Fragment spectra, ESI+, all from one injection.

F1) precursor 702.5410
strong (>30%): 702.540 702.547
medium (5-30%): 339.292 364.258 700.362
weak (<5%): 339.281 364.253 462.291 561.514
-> Likely formula C39H76NO7P ([M+H]+, ion C39H77NO7P+). Class: Glycerophospholipids. Confidence 0.94. Eluted at 12.4 min.
Peaks: 364.258 C18H39NO4P+; 702.540 precursor; 702.547 precursor

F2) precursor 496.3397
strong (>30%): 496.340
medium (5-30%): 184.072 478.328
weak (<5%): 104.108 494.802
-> Composition C24H51NO7P+; not identified further. Class: Glycerophospholipids. Confidence 0.93. Eluted at 2.9 min.
Peaks: 104.108 C5H14NO+; 184.072 C5H15NO4P+; 478.328 C24H49NO6P+; 496.340 precursor

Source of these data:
Species: Homo sapiens
Preparation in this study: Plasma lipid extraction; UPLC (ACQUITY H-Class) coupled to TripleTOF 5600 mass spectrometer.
Study design: Plasma lipidomics of women with cervical intraepithelial neoplasia grades 1 and 2/3, cervical cancer, and healthy controls. The study asks how plasma lipids change along progression from normal to precancer to cancer.
Clinical group: healthy control
Material: plasma
Study: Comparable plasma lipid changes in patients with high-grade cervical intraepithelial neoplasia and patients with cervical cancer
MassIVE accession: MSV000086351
